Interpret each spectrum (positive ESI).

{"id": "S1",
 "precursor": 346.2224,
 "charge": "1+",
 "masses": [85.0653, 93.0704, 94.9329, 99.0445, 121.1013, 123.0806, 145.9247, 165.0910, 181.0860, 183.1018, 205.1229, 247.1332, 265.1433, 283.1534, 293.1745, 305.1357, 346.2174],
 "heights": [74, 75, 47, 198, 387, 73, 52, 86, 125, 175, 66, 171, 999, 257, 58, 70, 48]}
C17H32NO6+; most likely C17H28O6 as [M+NH4]+. No structure assigned. Elutes at 3.4 min.
Annotated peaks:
- m/z 293.1745 C17H25O4+ (2 H2O + NH3 lost)
- m/z 283.1534 C15H23O5+ (C2H9NO lost)
- m/z 265.1433 C15H21O4+ (C2H11NO2 lost)
- m/z 247.1332 C15H19O3+ (C2H13NO3 lost)
- m/z 183.1018 C10H15O3+
- m/z 181.0860 C10H13O3+
- m/z 165.0910 C10H13O2+
- m/z 123.0806 C8H11O+
- m/z 99.0445 C5H7O2+
- m/z 93.0704 C7H9+
- m/z 85.0653 C5H9O+

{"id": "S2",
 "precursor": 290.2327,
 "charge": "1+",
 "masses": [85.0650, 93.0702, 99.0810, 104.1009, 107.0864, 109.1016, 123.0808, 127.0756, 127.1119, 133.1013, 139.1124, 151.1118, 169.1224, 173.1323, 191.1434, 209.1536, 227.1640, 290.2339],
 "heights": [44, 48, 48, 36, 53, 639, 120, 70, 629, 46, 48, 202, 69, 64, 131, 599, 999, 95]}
Tentative composition C15H32NO4+. Elutes at 3.4 min.
Annotated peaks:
- m/z 290.2339 C15H32NO4+ precursor
- m/z 227.1640 C13H23O3+ (C2H9NO lost)
- m/z 209.1536 C13H21O2+ (C2H11NO2 lost)
- m/z 191.1434 C13H19O+ (C2H13NO3 lost)
- m/z 173.1323 C13H17+
- m/z 151.1118 C10H15O+
- m/z 139.1124 C9H15O+
- m/z 133.1013 C10H13+
- m/z 127.1119 C8H15O+
- m/z 127.0756 C7H11O2+
- m/z 123.0808 C8H11O+
- m/z 109.1016 C8H13+
- m/z 107.0864 C8H11+
- m/z 99.0810 C6H11O+
- m/z 93.0702 C7H9+
- m/z 85.0650 C5H9O+

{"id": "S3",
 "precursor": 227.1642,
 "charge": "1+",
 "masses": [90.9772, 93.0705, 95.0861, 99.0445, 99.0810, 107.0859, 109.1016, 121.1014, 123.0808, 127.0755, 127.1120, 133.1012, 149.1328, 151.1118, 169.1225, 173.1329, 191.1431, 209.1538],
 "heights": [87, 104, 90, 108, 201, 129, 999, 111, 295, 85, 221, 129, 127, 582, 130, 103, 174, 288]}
Ion formula C13H23O3+; adduct and structure open. Possibly an in-source product of S2. Elutes at 3.4 min.
Annotated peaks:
- m/z 209.1538 C13H21O2+ (H2O lost)
- m/z 191.1431 C13H19O+ (2 H2O lost)
- m/z 173.1329 C13H17+ (3 H2O lost)
- m/z 169.1225 C10H17O2+ (C3H6O lost)
- m/z 151.1118 C10H15O+ (C3H8O2 lost)
- m/z 149.1328 C11H17+ (C2H6O3 lost)
- m/z 133.1012 C10H13+ (C3H10O3 lost)
- m/z 127.1120 C8H15O+
- m/z 127.0755 C7H11O2+
- m/z 123.0808 C8H11O+
- m/z 109.1016 C8H13+
- m/z 107.0859 C8H11+
- m/z 99.0810 C6H11O+
- m/z 99.0445 C5H7O2+
- m/z 95.0861 C7H11+
- m/z 93.0705 C7H9+

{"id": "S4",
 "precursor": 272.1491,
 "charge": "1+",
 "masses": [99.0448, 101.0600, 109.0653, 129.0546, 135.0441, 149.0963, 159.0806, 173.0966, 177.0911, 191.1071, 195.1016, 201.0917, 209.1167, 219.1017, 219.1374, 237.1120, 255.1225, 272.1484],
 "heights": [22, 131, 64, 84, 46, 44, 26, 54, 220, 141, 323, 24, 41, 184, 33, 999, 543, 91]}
C13H22NO5+; most likely C13H18O5 as [M+NH4]+. No structure assigned. Elutes at 3.7 min.
Annotated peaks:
- m/z 272.1484 C13H22NO5+ precursor
- m/z 255.1225 C13H19O5+ (NH3 lost)
- m/z 237.1120 C13H17O4+ (H2O + NH3 lost)
- m/z 219.1017 C13H15O3+ (2 H2O + NH3 lost)
- m/z 195.1016 C11H15O3+ (C2H7NO2 lost)
- m/z 191.1071 C12H15O2+ (CH7NO3 lost)
- m/z 177.0911 C11H13O2+ (C2H9NO3 lost)
- m/z 173.0966 C12H13O+ (CH9NO4 lost)
- m/z 149.0963 C10H13O+
- m/z 135.0441 C8H7O2+
- m/z 129.0546 C6H9O3+
- m/z 109.0653 C7H9O+
- m/z 101.0600 C5H9O2+

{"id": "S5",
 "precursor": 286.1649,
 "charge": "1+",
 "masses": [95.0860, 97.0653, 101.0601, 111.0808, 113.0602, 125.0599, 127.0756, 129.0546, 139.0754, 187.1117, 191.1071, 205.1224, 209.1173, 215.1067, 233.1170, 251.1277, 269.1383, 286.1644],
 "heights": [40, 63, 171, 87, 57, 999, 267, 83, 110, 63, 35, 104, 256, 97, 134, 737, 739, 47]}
C14H24NO5+; most likely C14H20O5 as [M+NH4]+. No structure assigned. Elutes at 3.7 min.
Annotated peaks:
- m/z 286.1644 C14H24NO5+ precursor
- m/z 269.1383 C14H21O5+ (NH3 lost)
- m/z 251.1277 C14H19O4+ (H2O + NH3 lost)
- m/z 233.1170 C14H17O3+ (2 H2O + NH3 lost)
- m/z 215.1067 C14H15O2+ (H9NO3 lost)
- m/z 209.1173 C12H17O3+ (C2H7NO2 lost)
- m/z 205.1224 C13H17O2+ (CH7NO3 lost)
- m/z 187.1117 C13H15O+ (CH9NO4 lost)
- m/z 139.0754 C8H11O2+
- m/z 129.0546 C6H9O3+
- m/z 127.0756 C7H11O2+
- m/z 125.0599 C7H9O2+
- m/z 113.0602 C6H9O2+
- m/z 111.0808 C7H11O+
- m/z 101.0601 C5H9O2+
- m/z 97.0653 C6H9O+
Ranked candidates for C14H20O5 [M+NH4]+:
- 0.47 CC1(C2CCC(C3(C)CCC(=O)O3)O2)CCC(=O)O1
- 0.53 not listed

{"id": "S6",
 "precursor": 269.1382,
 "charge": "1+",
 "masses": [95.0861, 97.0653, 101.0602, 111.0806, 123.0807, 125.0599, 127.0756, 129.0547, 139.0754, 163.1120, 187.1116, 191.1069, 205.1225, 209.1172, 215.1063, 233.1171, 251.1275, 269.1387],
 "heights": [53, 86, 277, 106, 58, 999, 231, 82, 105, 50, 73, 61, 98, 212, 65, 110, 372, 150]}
Ion formula C14H21O5+; adduct and structure open. Possibly an in-source product of S5. Elutes at 3.7 min.
Annotated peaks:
- m/z 269.1387 C14H21O5+ precursor
- m/z 251.1275 C14H19O4+ (H2O lost)
- m/z 233.1171 C14H17O3+ (2 H2O lost)
- m/z 215.1063 C14H15O2+ (3 H2O lost)
- m/z 209.1172 C12H17O3+ (C2H4O2 lost)
- m/z 205.1225 C13H17O2+ (CH2O2 + H2O lost)
- m/z 191.1069 C12H15O2+ (C2H6O3 lost)
- m/z 187.1116 C13H15O+ (CH6O4 lost)
- m/z 163.1120 C11H15O+
- m/z 139.0754 C8H11O2+
- m/z 129.0547 C6H9O3+
- m/z 127.0756 C7H11O2+
- m/z 125.0599 C7H9O2+
- m/z 123.0807 C8H11O+
- m/z 111.0806 C7H11O+
- m/z 101.0602 C5H9O2+
- m/z 97.0653 C6H9O+
- m/z 95.0861 C7H11+

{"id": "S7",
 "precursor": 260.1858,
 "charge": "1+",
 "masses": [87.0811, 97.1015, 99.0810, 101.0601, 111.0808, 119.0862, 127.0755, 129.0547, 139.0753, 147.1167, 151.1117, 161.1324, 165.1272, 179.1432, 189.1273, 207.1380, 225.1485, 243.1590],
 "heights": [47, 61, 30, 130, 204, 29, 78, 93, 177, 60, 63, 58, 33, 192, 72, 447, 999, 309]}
Ion formula C13H26NO4+; adduct and structure open. Elutes at 3.9 min.
Annotated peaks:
- m/z 243.1590 C13H23O4+ (NH3 lost)
- m/z 225.1485 C13H21O3+ (H2O + NH3 lost)
- m/z 207.1380 C13H19O2+ (2 H2O + NH3 lost)
- m/z 189.1273 C13H17O+ (H9NO3 lost)
- m/z 179.1432 C12H19O+ (CH7NO3 lost)
- m/z 161.1324 C12H17+ (CH9NO4 lost)
- m/z 151.1117 C10H15O+
- m/z 147.1167 C11H15+
- m/z 139.0753 C8H11O2+
- m/z 129.0547 C6H9O3+
- m/z 127.0755 C7H11O2+
- m/z 111.0808 C7H11O+
- m/z 101.0601 C5H9O2+
- m/z 97.1015 C7H13+
- m/z 87.0811 C5H11O+

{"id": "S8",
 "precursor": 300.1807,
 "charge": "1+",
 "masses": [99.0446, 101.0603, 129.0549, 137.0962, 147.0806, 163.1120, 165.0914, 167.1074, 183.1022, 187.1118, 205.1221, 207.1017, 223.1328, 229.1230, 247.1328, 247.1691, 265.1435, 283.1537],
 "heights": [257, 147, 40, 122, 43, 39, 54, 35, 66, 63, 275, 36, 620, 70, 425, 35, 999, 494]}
C15H26NO5+; most likely C15H22O5 as [M+NH4]+. No structure assigned. Elutes at 3.9 min.
Annotated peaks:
- m/z 283.1537 C15H23O5+ (NH3 lost)
- m/z 265.1435 C15H21O4+ (H2O + NH3 lost)
- m/z 247.1328 C15H19O3+ (2 H2O + NH3 lost)
- m/z 229.1230 C15H17O2+ (H9NO3 lost)
- m/z 223.1328 C13H19O3+ (C2H7NO2 lost)
- m/z 205.1221 C13H17O2+ (C2H9NO3 lost)
- m/z 187.1118 C13H15O+
- m/z 183.1022 C10H15O3+
- m/z 165.0914 C10H13O2+
- m/z 147.0806 C10H11O+
- m/z 137.0962 C9H13O+
- m/z 101.0603 C5H9O2+
- m/z 99.0446 C5H7O2+
Ranked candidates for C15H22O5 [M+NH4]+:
- 0.13 2,5,8,11,14-Pentadecanepentone, CC(=O)CCC(=O)CCC(=O)CCC(=O)CCC(C)=O
- 0.87 not listed

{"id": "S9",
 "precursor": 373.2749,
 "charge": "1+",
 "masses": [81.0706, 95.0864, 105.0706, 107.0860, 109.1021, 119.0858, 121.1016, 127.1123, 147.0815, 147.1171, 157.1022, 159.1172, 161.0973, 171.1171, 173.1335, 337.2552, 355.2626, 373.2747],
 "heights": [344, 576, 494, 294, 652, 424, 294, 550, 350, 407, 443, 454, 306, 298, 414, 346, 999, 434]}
Ion formula C24H37O3+; adduct and structure open. Elutes at 4.0 min.
Annotated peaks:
- m/z 373.2747 C24H37O3+ precursor
- m/z 355.2626 C24H35O2+ (H2O lost)
- m/z 173.1335 C13H17+
- m/z 171.1171 C13H15+
- m/z 161.0973 C11H13O+
- m/z 159.1172 C12H15+
- m/z 157.1022 C12H13+
- m/z 147.1171 C11H15+
- m/z 147.0815 C10H11O+
- m/z 127.1123 C8H15O+
- m/z 119.0858 C9H11+
- m/z 109.1021 C8H13+
- m/z 107.0860 C8H11+
- m/z 105.0706 C8H9+
- m/z 95.0864 C7H11+
- m/z 81.0706 C6H9+

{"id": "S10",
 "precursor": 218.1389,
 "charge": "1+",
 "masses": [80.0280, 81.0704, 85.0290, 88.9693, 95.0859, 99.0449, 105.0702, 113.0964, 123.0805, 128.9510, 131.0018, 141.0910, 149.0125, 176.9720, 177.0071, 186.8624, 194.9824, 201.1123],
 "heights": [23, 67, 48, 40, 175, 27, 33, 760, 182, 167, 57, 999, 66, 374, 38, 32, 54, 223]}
C10H20NO4+; most likely C10H16O4 as [M+NH4]+. No structure assigned. Elutes at 4.0 min.
Annotated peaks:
- m/z 201.1123 C10H17O4+ (NH3 lost)
- m/z 141.0910 C8H13O2+ (C2H7NO2 lost)
- m/z 123.0805 C8H11O+ (C2H9NO3 lost)
- m/z 113.0964 C7H13O+
- m/z 95.0859 C7H11+
- m/z 85.0290 C4H5O2+
- m/z 81.0704 C6H9+

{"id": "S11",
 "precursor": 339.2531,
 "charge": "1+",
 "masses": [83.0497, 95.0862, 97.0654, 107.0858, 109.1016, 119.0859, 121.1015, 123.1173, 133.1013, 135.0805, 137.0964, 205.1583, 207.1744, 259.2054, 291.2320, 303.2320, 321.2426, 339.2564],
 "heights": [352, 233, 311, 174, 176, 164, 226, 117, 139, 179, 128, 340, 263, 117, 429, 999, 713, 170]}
Ion formula C20H35O4+; adduct and structure open. Elutes at 4.2 min.
Annotated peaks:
- m/z 339.2564 C20H35O4+ precursor
- m/z 321.2426 C20H33O3+ (H2O lost)
- m/z 303.2320 C20H31O2+ (2 H2O lost)
- m/z 291.2320 C19H31O2+ (CH4O2 lost)
- m/z 259.2054 C18H27O+ (C2H8O3 lost)
- m/z 207.1744 C14H23O+
- m/z 205.1583 C14H21O+
- m/z 137.0964 C9H13O+
- m/z 135.0805 C9H11O+
- m/z 133.1013 C10H13+
- m/z 123.1173 C9H15+
- m/z 119.0859 C9H11+
- m/z 109.1016 C8H13+
- m/z 107.0858 C8H11+
- m/z 97.0654 C6H9O+
- m/z 95.0862 C7H11+
- m/z 83.0497 C5H7O+

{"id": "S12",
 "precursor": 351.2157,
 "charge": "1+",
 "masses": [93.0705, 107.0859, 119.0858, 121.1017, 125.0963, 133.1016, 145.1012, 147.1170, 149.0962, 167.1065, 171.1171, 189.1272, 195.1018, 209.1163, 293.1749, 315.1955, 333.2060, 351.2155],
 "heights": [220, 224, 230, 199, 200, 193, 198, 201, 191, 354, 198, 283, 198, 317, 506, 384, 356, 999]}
Ion formula C20H31O5+; adduct and structure open. Elutes at 4.3 min.
Annotated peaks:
- m/z 351.2155 C20H31O5+ precursor
- m/z 333.2060 C20H29O4+ (H2O lost)
- m/z 315.1955 C20H27O3+ (2 H2O lost)
- m/z 293.1749 C17H25O4+ (C3H6O lost)
- m/z 195.1018 C11H15O3+
- m/z 189.1272 C13H17O+
- m/z 171.1171 C13H15+
- m/z 167.1065 C10H15O2+
- m/z 149.0962 C10H13O+
- m/z 147.1170 C11H15+
- m/z 145.1012 C11H13+
- m/z 133.1016 C10H13+
- m/z 125.0963 C8H13O+
- m/z 119.0858 C9H11+
- m/z 107.0859 C8H11+
- m/z 93.0705 C7H9+

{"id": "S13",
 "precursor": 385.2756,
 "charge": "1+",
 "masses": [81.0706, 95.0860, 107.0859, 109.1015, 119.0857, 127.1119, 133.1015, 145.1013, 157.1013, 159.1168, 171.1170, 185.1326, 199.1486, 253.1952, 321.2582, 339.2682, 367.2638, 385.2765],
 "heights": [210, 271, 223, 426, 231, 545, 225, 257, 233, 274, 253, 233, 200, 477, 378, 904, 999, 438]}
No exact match. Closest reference: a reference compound, CC1(C(=O)O)CCCC2(C)C1CCC13CC(CCC21)C1(CO)OC31 ([M+H-H2O]+ 317.2111), shifted by +68.0626 (+C5H8). Ion formula C25H37O3+. The formula is firmer than the structure. Elutes at 4.3 min.
Annotated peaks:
- m/z 385.2765 C25H37O3+ precursor
- m/z 367.2638 C25H35O2+ (H2O lost)
- m/z 339.2682 C24H35O+ (CH2O2 lost)
- m/z 321.2582 C24H33+ (CH2O2 + H2O lost)
- m/z 253.1952 C19H25+
- m/z 199.1486 C15H19+
- m/z 185.1326 C14H17+
- m/z 171.1170 C13H15+
- m/z 159.1168 C12H15+
- m/z 157.1013 C12H13+
- m/z 145.1013 C11H13+
- m/z 133.1015 C10H13+
- m/z 119.0857 C9H11+
- m/z 109.1015 C8H13+
- m/z 107.0859 C8H11+
- m/z 95.0860 C7H11+
- m/z 81.0706 C6H9+

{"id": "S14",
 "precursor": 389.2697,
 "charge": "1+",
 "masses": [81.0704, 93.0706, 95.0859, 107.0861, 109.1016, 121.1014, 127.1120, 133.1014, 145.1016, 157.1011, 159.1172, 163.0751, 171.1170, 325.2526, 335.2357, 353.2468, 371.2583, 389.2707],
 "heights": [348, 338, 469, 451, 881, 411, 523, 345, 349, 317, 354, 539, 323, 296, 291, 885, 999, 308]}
Ion formula C24H37O4+; adduct and structure open. Class: Steroids and steroid derivatives. Elutes at 4.4 min.
Annotated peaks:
- m/z 389.2707 C24H37O4+ precursor
- m/z 371.2583 C24H35O3+ (H2O lost)
- m/z 353.2468 C24H33O2+ (2 H2O lost)
- m/z 325.2526 C23H33O+ (CH2O2 + H2O lost)
- m/z 171.1170 C13H15+
- m/z 163.0751 C10H11O2+
- m/z 159.1172 C12H15+
- m/z 157.1011 C12H13+
- m/z 145.1016 C11H13+
- m/z 133.1014 C10H13+
- m/z 127.1120 C8H15O+
- m/z 109.1016 C8H13+
- m/z 107.0861 C8H11+
- m/z 95.0859 C7H11+
- m/z 93.0706 C7H9+
- m/z 81.0704 C6H9+
Ranked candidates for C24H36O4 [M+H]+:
- 0.16 3,12-Diketocholanic acid, CC(CCC(=O)O)C1CCC2C3CCC4CC(=O)CCC4(C)C3CC(=O)C12C
- 0.84 not listed

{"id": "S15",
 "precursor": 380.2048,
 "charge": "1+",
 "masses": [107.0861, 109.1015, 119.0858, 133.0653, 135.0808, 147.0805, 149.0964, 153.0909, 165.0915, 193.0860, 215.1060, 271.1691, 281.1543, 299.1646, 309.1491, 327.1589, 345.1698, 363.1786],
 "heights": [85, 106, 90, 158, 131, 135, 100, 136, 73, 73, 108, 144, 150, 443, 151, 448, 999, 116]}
C20H30NO6+; most likely C20H26O6 as [M+NH4]+. No structure assigned. Elutes at 4.4 min.
Annotated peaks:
- m/z 345.1698 C20H25O5+ (H2O + NH3 lost)
- m/z 327.1589 C20H23O4+ (2 H2O + NH3 lost)
- m/z 309.1491 C20H21O3+ (H9NO3 lost)
- m/z 299.1646 C19H23O3+ (CH7NO3 lost)
- m/z 281.1543 C19H21O2+ (CH9NO4 lost)
- m/z 271.1691 C18H23O2+
- m/z 193.0860 C11H13O3+
- m/z 165.0915 C10H13O2+
- m/z 153.0909 C9H13O2+
- m/z 149.0964 C10H13O+
- m/z 147.0805 C10H11O+
- m/z 135.0808 C9H11O+
- m/z 133.0653 C9H9O+
- m/z 119.0858 C9H11+
- m/z 109.1015 C8H13+
- m/z 107.0861 C8H11+

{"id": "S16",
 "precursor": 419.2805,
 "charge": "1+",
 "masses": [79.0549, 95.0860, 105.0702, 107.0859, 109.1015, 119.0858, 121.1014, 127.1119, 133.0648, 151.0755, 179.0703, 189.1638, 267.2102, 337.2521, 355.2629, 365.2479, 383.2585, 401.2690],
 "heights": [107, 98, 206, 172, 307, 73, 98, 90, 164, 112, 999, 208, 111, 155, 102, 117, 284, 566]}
Tentative composition C25H39O5+. Elutes at 4.4 min.
Annotated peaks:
- m/z 401.2690 C25H37O4+ (H2O lost)
- m/z 383.2585 C25H35O3+ (2 H2O lost)
- m/z 365.2479 C25H33O2+ (3 H2O lost)
- m/z 355.2629 C24H35O2+ (CH2O2 + H2O lost)
- m/z 337.2521 C24H33O+ (CH6O4 lost)
- m/z 267.2102 C20H27+
- m/z 189.1638 C14H21+
- m/z 179.0703 C10H11O3+
- m/z 151.0755 C9H11O2+
- m/z 133.0648 C9H9O+
- m/z 127.1119 C8H15O+
- m/z 119.0858 C9H11+
- m/z 109.1015 C8H13+
- m/z 107.0859 C8H11+
- m/z 105.0702 C8H9+
- m/z 95.0860 C7H11+
- m/z 79.0549 C6H7+

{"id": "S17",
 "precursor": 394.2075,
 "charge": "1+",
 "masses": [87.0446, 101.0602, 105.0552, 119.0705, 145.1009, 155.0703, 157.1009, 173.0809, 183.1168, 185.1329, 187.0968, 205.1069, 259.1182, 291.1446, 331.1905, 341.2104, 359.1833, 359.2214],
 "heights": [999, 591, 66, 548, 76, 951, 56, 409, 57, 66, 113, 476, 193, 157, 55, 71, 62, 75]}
C17H32NO9+; most likely C17H28O9 as [M+NH4]+. No structure assigned. Elutes at 4.5 min.
Annotated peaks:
- m/z 291.1446 C13H23O7+
- m/z 259.1182 C12H19O6+
- m/z 205.1069 C9H17O5+
- m/z 187.0968 C9H15O4+
- m/z 185.1329 C14H17+
- m/z 183.1168 C14H15+
- m/z 173.0809 C8H13O4+
- m/z 157.1009 C12H13+
- m/z 155.0703 C8H11O3+
- m/z 145.1009 C11H13+
- m/z 119.0705 C5H11O3+
- m/z 105.0552 C4H9O3+
- m/z 101.0602 C5H9O2+
- m/z 87.0446 C4H7O2+

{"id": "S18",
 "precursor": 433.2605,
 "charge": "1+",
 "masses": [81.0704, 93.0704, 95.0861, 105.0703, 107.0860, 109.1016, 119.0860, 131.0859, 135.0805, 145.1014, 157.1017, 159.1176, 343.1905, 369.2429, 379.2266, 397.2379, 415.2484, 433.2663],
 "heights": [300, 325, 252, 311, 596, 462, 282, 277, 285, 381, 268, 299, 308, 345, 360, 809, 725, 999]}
Ion formula C25H37O6+; adduct and structure open. Elutes at 4.5 min.
Annotated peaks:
- m/z 415.2484 C25H35O5+ (H2O lost)
- m/z 397.2379 C25H33O4+ (2 H2O lost)
- m/z 379.2266 C25H31O3+ (3 H2O lost)
- m/z 369.2429 C24H33O3+ (CH2O2 + H2O lost)
- m/z 343.1905 C21H27O4+ (C4H10O2 lost)
- m/z 159.1176 C12H15+
- m/z 157.1017 C12H13+
- m/z 145.1014 C11H13+
- m/z 135.0805 C9H11O+
- m/z 131.0859 C10H11+
- m/z 119.0860 C9H11+
- m/z 109.1016 C8H13+
- m/z 107.0860 C8H11+
- m/z 105.0703 C8H9+
- m/z 95.0861 C7H11+
- m/z 93.0704 C7H9+
- m/z 81.0704 C6H9+

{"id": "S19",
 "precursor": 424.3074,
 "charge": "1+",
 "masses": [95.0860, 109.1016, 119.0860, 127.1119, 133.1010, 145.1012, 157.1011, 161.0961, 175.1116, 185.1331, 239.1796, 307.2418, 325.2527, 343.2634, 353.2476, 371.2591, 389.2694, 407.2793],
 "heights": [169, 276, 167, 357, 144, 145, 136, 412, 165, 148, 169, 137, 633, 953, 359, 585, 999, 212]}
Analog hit: Dehydrocholic acid | CC(CCC(=O)O)C1CCC2C3C(=O)CC4CC(=O)CCC4(C)C3CC(=O)C12C | [M+NH4]+ | delta +4.0313 | +H4. Ion C24H42NO5+, neutral C24H38O5. The link is tentative. Elutes at 4.5 min.
Annotated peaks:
- m/z 407.2793 C24H39O5+ (NH3 lost)
- m/z 389.2694 C24H37O4+ (H2O + NH3 lost)
- m/z 371.2591 C24H35O3+ (2 H2O + NH3 lost)
- m/z 353.2476 C24H33O2+ (H9NO3 lost)
- m/z 343.2634 C23H35O2+ (CH7NO3 lost)
- m/z 325.2527 C23H33O+ (CH9NO4 lost)
- m/z 185.1331 C14H17+
- m/z 157.1011 C12H13+
- m/z 145.1012 C11H13+
- m/z 119.0860 C9H11+
- m/z 109.1016 C8H13+
- m/z 95.0860 C7H11+

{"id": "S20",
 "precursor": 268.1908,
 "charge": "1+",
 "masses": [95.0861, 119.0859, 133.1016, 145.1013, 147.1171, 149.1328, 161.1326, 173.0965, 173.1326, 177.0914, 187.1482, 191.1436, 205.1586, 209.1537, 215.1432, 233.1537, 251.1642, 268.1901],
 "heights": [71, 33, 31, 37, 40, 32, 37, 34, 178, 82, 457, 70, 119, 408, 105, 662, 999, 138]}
Level 3: related to the [M+NH4]+ ion of Ambrosic acid, C=C(C(=O)O)C1CC2(C)C(=O)CCC23OC1CC3C, with +H2 -O (-13.9793 Da). Ion C15H26NO3+, neutral C15H22O3. The link is tentative. Elutes at 4.6 min.
Annotated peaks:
- m/z 268.1901 C15H26NO3+ precursor
- m/z 251.1642 C15H23O3+ (NH3 lost)
- m/z 233.1537 C15H21O2+ (H2O + NH3 lost)
- m/z 215.1432 C15H19O+ (2 H2O + NH3 lost)
- m/z 205.1586 C14H21O+ (CH5NO2 lost)
- m/z 191.1436 C13H19O+ (C2H7NO2 lost)
- m/z 187.1482 C14H19+ (CH7NO3 lost)
- m/z 173.1326 C13H17+ (C2H9NO3 lost)
- m/z 173.0965 C12H13O+ (C3H13NO2 lost)
- m/z 161.1326 C12H17+
- m/z 147.1171 C11H15+
- m/z 145.1013 C11H13+
- m/z 133.1016 C10H13+
- m/z 119.0859 C9H11+
- m/z 95.0861 C7H11+

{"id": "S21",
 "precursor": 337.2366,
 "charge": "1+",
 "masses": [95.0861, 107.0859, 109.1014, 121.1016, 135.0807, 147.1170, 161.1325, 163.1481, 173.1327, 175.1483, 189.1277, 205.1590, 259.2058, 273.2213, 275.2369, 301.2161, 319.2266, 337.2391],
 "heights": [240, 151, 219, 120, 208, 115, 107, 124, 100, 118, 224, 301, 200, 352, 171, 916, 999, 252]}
Ion formula C20H33O4+; adduct and structure open. Elutes at 4.7 min.
Annotated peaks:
- m/z 337.2391 C20H33O4+ precursor
- m/z 319.2266 C20H31O3+ (H2O lost)
- m/z 301.2161 C20H29O2+ (2 H2O lost)
- m/z 275.2369 C19H31O+ (CH2O3 lost)
- m/z 273.2213 C19H29O+ (CH2O2 + H2O lost)
- m/z 259.2058 C18H27O+ (C2H6O3 lost)
- m/z 205.1590 C14H21O+
- m/z 189.1277 C13H17O+
- m/z 175.1483 C13H19+
- m/z 173.1327 C13H17+
- m/z 163.1481 C12H19+
- m/z 161.1325 C12H17+
- m/z 147.1170 C11H15+
- m/z 135.0807 C9H11O+
- m/z 109.1014 C8H13+
- m/z 107.0859 C8H11+
- m/z 95.0861 C7H11+

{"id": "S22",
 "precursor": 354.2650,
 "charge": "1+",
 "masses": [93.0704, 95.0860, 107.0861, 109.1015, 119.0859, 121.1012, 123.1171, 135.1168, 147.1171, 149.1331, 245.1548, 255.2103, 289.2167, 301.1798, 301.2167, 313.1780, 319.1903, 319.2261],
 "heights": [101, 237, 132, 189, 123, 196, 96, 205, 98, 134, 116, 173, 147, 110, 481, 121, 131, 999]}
C20H36NO4+; most likely C20H32O4 as [M+NH4]+. No structure assigned. Elutes at 4.7 min.
Annotated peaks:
- m/z 319.2261 C20H31O3+ (H2O + NH3 lost)
- m/z 301.2167 C20H29O2+ (2 H2O + NH3 lost)
- m/z 289.2167 C19H29O2+ (CH7NO2 lost)
- m/z 255.2103 C19H27+ (CH9NO4 lost)
- m/z 149.1331 C11H17+
- m/z 147.1171 C11H15+
- m/z 135.1168 C10H15+
- m/z 123.1171 C9H15+
- m/z 119.0859 C9H11+
- m/z 109.1015 C8H13+
- m/z 107.0861 C8H11+
- m/z 95.0860 C7H11+
- m/z 93.0704 C7H9+

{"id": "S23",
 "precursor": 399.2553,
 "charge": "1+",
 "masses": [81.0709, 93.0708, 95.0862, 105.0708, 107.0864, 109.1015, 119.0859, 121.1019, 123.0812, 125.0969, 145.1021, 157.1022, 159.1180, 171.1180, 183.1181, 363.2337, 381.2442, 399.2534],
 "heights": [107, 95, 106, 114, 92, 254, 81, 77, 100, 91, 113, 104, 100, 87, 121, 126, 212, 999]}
Tentative composition C25H35O4+. Another ion of the same compound would help confirm this. Elutes at 4.7 min.
Annotated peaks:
- m/z 399.2534 C25H35O4+ precursor
- m/z 381.2442 C25H33O3+ (H2O lost)
- m/z 363.2337 C25H31O2+ (2 H2O lost)
- m/z 183.1181 C14H15+
- m/z 171.1180 C13H15+
- m/z 159.1180 C12H15+
- m/z 157.1022 C12H13+
- m/z 145.1021 C11H13+
- m/z 125.0969 C8H13O+
- m/z 123.0812 C8H11O+
- m/z 119.0859 C9H11+
- m/z 109.1015 C8H13+
- m/z 107.0864 C8H11+
- m/z 105.0708 C8H9+
- m/z 95.0862 C7H11+
- m/z 93.0708 C7H9+
- m/z 81.0709 C6H9+

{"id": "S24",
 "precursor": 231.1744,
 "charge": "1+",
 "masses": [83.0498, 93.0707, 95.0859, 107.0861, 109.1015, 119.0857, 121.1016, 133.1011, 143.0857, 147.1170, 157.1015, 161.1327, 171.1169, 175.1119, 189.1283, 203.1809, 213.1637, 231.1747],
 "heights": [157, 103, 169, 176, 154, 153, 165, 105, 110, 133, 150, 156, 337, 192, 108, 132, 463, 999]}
Ion formula C16H23O+; adduct and structure open. Elutes at 4.8 min.
Annotated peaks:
- m/z 231.1747 C16H23O+ precursor
- m/z 213.1637 C16H21+ (H2O lost)
- m/z 203.1809 C15H23+ (CO lost)
- m/z 189.1283 C13H17O+ (C3H6 lost)
- m/z 175.1119 C12H15O+ (C4H8 lost)
- m/z 171.1169 C13H15+ (C3H8O lost)
- m/z 161.1327 C12H17+ (C4H6O lost)
- m/z 157.1015 C12H13+ (C4H10O lost)
- m/z 147.1170 C11H15+ (C5H8O lost)
- m/z 143.0857 C11H11+ (C5H12O lost)
- m/z 133.1011 C10H13+ (C6H10O lost)
- m/z 119.0857 C9H11+
- m/z 109.1015 C8H13+
- m/z 107.0861 C8H11+
- m/z 95.0859 C7H11+
- m/z 93.0707 C7H9+
- m/z 83.0498 C5H7O+

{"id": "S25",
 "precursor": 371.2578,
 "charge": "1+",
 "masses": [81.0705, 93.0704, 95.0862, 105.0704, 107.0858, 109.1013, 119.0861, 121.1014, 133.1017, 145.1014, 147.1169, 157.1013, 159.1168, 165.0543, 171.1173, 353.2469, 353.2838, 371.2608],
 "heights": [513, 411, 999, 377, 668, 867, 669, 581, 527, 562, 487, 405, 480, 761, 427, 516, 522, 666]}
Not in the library, but it fragments like Bufalin (CC12CCC(O)CC1CCC1C2CCC2(C)C(c3ccc(=O)oc3)CCC12O) offset by -15.9949 = -O. So [M+H]+ of C24H34O3. The link is tentative. Elutes at 4.8 min.
Annotated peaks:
- m/z 371.2608 C24H35O3+ precursor
- m/z 353.2469 C24H33O2+ (H2O lost)
- m/z 171.1173 C13H15+
- m/z 159.1168 C12H15+
- m/z 157.1013 C12H13+
- m/z 147.1169 C11H15+
- m/z 145.1014 C11H13+
- m/z 133.1017 C10H13+
- m/z 119.0861 C9H11+
- m/z 109.1013 C8H13+
- m/z 107.0858 C8H11+
- m/z 105.0704 C8H9+
- m/z 95.0862 C7H11+
- m/z 93.0704 C7H9+
- m/z 81.0705 C6H9+

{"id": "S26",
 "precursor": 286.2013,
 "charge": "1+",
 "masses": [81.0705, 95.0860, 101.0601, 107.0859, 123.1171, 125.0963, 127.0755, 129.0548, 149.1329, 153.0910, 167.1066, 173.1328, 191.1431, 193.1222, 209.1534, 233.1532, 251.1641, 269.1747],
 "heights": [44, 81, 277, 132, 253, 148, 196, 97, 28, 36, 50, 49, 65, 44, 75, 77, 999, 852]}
Ion formula C15H28NO4+; adduct and structure open. Elutes at 4.8 min.
Annotated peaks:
- m/z 269.1747 C15H25O4+ (NH3 lost)
- m/z 251.1641 C15H23O3+ (H2O + NH3 lost)
- m/z 233.1532 C15H21O2+ (2 H2O + NH3 lost)
- m/z 209.1534 C13H21O2+ (C2H7NO2 lost)
- m/z 193.1222 C12H17O2+ (C3H11NO2 lost)
- m/z 191.1431 C13H19O+ (C2H9NO3 lost)
- m/z 173.1328 C13H17+
- m/z 167.1066 C10H15O2+
- m/z 129.0548 C6H9O3+
- m/z 127.0755 C7H11O2+
- m/z 125.0963 C8H13O+
- m/z 123.1171 C9H15+
- m/z 107.0859 C8H11+
- m/z 101.0601 C5H9O2+
- m/z 95.0860 C7H11+
- m/z 81.0705 C6H9+

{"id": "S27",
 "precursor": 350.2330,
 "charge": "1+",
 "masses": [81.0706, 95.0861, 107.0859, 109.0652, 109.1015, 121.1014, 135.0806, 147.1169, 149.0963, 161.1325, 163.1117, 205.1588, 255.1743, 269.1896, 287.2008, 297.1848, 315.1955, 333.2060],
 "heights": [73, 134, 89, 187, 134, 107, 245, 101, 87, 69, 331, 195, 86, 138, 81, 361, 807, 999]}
C20H32NO4+; most likely C20H28O4 as [M+NH4]+. No structure assigned. Class: Prenol lipids. Elutes at 4.8 min.
Annotated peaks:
- m/z 333.2060 C20H29O4+ (NH3 lost)
- m/z 315.1955 C20H27O3+ (H2O + NH3 lost)
- m/z 297.1848 C20H25O2+ (2 H2O + NH3 lost)
- m/z 287.2008 C19H27O2+ (CH5NO2 lost)
- m/z 269.1896 C19H25O+ (CH7NO3 lost)
- m/z 255.1743 C18H23O+ (C2H9NO3 lost)
- m/z 205.1588 C14H21O+
- m/z 163.1117 C11H15O+
- m/z 161.1325 C12H17+
- m/z 149.0963 C10H13O+
- m/z 147.1169 C11H15+
- m/z 135.0806 C9H11O+
- m/z 109.1015 C8H13+
- m/z 109.0652 C7H9O+
- m/z 107.0859 C8H11+
- m/z 95.0861 C7H11+
- m/z 81.0706 C6H9+
Ranked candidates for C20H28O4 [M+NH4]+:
- 0.13 CC1=CC(=O)CC2C1(C)CCC(C)C2(C)CCC1=CC(=O)OC1O
- 0.04 CC1=C(C=O)CC2C1(C)CCC(C)C2(C)CCC1=CC(=O)OC1O
- 0.83 not listed

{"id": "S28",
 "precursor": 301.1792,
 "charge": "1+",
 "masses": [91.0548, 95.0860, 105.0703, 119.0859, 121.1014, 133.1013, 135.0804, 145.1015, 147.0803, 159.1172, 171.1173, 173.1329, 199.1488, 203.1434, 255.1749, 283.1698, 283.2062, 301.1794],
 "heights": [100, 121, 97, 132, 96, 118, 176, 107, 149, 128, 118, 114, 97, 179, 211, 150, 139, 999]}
Ion formula C19H25O3+; adduct and structure open. Elutes at 4.8 min.
Annotated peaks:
- m/z 301.1794 C19H25O3+ precursor
- m/z 283.1698 C19H23O2+ (H2O lost)
- m/z 255.1749 C18H23O+ (CH2O2 lost)
- m/z 203.1434 C14H19O+ (C5H6O2 lost)
- m/z 199.1488 C15H19+
- m/z 173.1329 C13H17+
- m/z 171.1173 C13H15+
- m/z 159.1172 C12H15+
- m/z 147.0803 C10H11O+
- m/z 145.1015 C11H13+
- m/z 135.0804 C9H11O+
- m/z 133.1013 C10H13+
- m/z 119.0859 C9H11+
- m/z 105.0703 C8H9+
- m/z 95.0860 C7H11+
- m/z 91.0548 C7H7+

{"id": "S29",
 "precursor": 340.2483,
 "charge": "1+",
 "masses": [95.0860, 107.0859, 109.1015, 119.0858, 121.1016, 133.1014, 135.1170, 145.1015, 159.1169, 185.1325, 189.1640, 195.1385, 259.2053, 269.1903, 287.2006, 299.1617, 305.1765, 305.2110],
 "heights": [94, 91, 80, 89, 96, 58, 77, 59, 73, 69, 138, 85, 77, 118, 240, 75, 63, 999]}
Ion formula C19H34NO4+; adduct and structure open. Elutes at 4.8 min.
Annotated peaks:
- m/z 305.2110 C19H29O3+ (H2O + NH3 lost)
- m/z 287.2006 C19H27O2+ (2 H2O + NH3 lost)
- m/z 269.1903 C19H25O+ (H9NO3 lost)
- m/z 259.2053 C18H27O+ (CH7NO3 lost)
- m/z 195.1385 C12H19O2+
- m/z 189.1640 C14H21+
- m/z 185.1325 C14H17+
- m/z 159.1169 C12H15+
- m/z 145.1015 C11H13+
- m/z 135.1170 C10H15+
- m/z 133.1014 C10H13+
- m/z 119.0858 C9H11+
- m/z 109.1015 C8H13+
- m/z 107.0859 C8H11+
- m/z 95.0860 C7H11+

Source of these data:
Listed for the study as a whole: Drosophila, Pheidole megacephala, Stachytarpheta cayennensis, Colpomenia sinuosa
MS platform: Q Exactive
Latitude and longitude as deposited: 21.62 N, 158.01 W
Extract: methanol-water (7:3)
Method: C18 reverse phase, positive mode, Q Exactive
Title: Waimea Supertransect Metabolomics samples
